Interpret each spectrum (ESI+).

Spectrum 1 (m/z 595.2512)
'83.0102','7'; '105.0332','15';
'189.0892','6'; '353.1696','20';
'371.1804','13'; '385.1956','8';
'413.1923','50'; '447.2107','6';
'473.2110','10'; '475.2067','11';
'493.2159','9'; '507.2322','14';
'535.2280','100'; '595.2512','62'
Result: Ion C31H40NaO10+, likely [M+Na]+ of C31H40O10; structure open. Class: Prenol lipids. Estimated probability 0.94. Eluted at 12.8 min.
Assigned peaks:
595.2512 = precursor
535.2280 = C29H36NaO8+ (C2H4O2 lost)
507.2322 = C28H36NaO7+ (C3H4O3 lost)
493.2159 = C27H34NaO7+ (C4H6O3 lost)
475.2067 = C27H32NaO6+ (C4H8O4 lost)
473.2110 = C24H34NaO8+ (C7H6O2 lost)
447.2107 = C26H32NaO5+ (C5H8O5 lost)
371.1804 = C20H28NaO5+
353.1696 = C20H26NaO4+
105.0332 = C7H5O+
83.0102 = C2H4NaO2+

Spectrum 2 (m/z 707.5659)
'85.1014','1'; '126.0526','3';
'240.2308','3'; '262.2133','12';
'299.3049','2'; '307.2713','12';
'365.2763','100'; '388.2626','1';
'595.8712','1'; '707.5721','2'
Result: The ion is C38H76N4NaO6+. Class: Carboxylic acids and derivatives. Estimated probability 0.98. Eluted at 13.0 min.

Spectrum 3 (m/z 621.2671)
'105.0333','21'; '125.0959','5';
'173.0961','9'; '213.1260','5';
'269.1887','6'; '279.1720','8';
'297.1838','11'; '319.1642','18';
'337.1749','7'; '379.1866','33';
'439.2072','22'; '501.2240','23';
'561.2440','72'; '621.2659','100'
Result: Ion C33H42NaO10+, likely [M+Na]+ of C33H42O10; structure open. Estimated probability 0.98. Eluted at 13.0 min.
Assigned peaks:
621.2659 = precursor
561.2440 = C31H38NaO8+ (C2H4O2 lost)
337.1749 = C20H26NaO3+
319.1642 = C20H24NaO2+
173.0961 = C12H13O+
125.0959 = C8H13O+
105.0333 = C7H5O+

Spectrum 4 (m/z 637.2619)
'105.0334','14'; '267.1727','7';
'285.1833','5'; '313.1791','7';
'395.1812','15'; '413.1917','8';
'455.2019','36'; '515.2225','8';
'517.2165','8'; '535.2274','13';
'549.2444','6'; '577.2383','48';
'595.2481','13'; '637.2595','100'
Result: Ion C33H42NaO11+, likely [M+Na]+ of C33H42O11; structure open. Estimated probability 0.97. Eluted at 13.7 min.
Assigned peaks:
637.2595 = precursor
595.2481 = C31H40NaO10+ (C2H2O lost)
577.2383 = C31H38NaO9+ (C2H4O2 lost)
517.2165 = C29H34NaO7+ (C4H8O4 lost)
413.1917 = C22H30NaO6+
395.1812 = C22H28NaO5+
105.0334 = C7H5O+

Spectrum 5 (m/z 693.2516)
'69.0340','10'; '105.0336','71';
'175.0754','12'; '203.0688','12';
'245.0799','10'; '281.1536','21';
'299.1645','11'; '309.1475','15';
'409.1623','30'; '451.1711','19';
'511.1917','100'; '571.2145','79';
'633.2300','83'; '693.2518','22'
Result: Ion C35H42NaO13+, likely [M+Na]+ of C35H42O13; structure open. Estimated probability 0.97. Eluted at 14.2 min.
Candidates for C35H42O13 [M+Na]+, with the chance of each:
C=C1C(OC(=O)c2ccccc2)C(OC(C)=O)C(=O)C(C)(C)C=CC(C)C(=O)C2(OC(C)=O)CC(C)(O)C(OC(C)=O)C2C1OC(C)=O (0.22)
C=C1C(OC(C)=O)C(OC(C)=O)C(=O)C(C)(C)C=CC(C)C(=O)C2(OC(C)=O)CC(C)(O)C(OC(C)=O)C2C1OC(=O)c1ccccc1 (0.03)
not listed (0.75)
Assigned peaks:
693.2518 = precursor
633.2300 = C33H38NaO11+ (C2H4O2 lost)
175.0754 = C11H11O2+
105.0336 = C7H5O+
69.0340 = C4H5O+

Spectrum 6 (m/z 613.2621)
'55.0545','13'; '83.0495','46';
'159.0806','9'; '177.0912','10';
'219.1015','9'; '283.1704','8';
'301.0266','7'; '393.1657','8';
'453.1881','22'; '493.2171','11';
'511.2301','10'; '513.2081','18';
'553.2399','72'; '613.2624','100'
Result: Ion C31H42NaO11+, likely [M+Na]+ of C31H42O11; structure open. Estimated probability 0.97. Eluted at 14.5 min.
Assigned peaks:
613.2624 = precursor
553.2399 = C29H38NaO9+ (C2H4O2 lost)
493.2171 = C27H34NaO7+ (C4H8O4 lost)
283.1704 = C19H23O2+
219.1015 = C13H15O3+
177.0912 = C11H13O2+
159.0806 = C11H11O+
83.0495 = C5H7O+
55.0545 = C4H7+

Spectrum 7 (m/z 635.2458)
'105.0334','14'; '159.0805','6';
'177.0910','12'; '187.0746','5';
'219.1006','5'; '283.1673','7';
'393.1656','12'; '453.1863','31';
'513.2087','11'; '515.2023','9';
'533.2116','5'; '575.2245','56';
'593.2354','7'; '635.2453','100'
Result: Ion C33H40NaO11+, likely [M+Na]+ of C33H40O11; structure open. Estimated probability 0.99. Eluted at 16.0 min.
Assigned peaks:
635.2453 = precursor
593.2354 = C31H38NaO10+ (C2H2O lost)
575.2245 = C31H36NaO9+ (C2H4O2 lost)
533.2116 = C29H34NaO8+ (C4H6O3 lost)
393.1656 = C22H26NaO5+
177.0910 = C11H13O2+
159.0805 = C11H11O+
105.0334 = C7H5O+

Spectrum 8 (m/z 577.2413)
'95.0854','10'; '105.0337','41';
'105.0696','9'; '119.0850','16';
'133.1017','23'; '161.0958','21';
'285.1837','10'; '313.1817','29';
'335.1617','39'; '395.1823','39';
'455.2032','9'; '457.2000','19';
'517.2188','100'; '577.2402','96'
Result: Ion C31H38NaO9+, likely [M+Na]+ of C31H38O9; structure open. Estimated probability 0.98. Eluted at 16.5 min.
Candidates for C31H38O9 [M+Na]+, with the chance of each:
CC(=O)OC1C(C)=CC(=O)C(OC(C)=O)C(C)(C)C=CC(C)C(=O)C2(O)CC(C)C(OC(=O)c3ccccc3)C12 (in silico) (0.09)
CC(=O)OC1=C2C(C)C(O)CC(C(OC(=O)c3ccccc3)C3C(C)(CCC4OCC43OC(C)=O)C1=O)C2(C)C (0.09)
CC(=O)OC1C2=C(C)C(=O)CC(C(OC(=O)c3ccccc3)C3C(C)(CCC4OCC43O)C1OC(C)=O)C2(C)C (0.07)
not listed (0.75)
Assigned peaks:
577.2402 = precursor
517.2188 = C29H34NaO7+ (C2H4O2 lost)
313.1817 = C20H25O3+
161.0958 = C11H13O+
133.1017 = C10H13+
119.0850 = C9H11+
105.0696 = C8H9+
105.0337 = C7H5O+
95.0854 = C7H11+

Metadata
Species: Euphorbia amygdaloides ssp semiperfoliata
Preparation in this study: Plant extract and fractions analysed by supercritical fluid chromatography (CO2 with ethanol) on an Agilent 6540 QTOF.
Sample: method: SFC-QTOF MS/MS, Agilent 6540, CO2 with ethanol
Project: SFC-MS/MS of extract and fractions from Euphorbia amygdaloides ssp semiperfoliata (Euphorbiaceae, plant)
MassIVE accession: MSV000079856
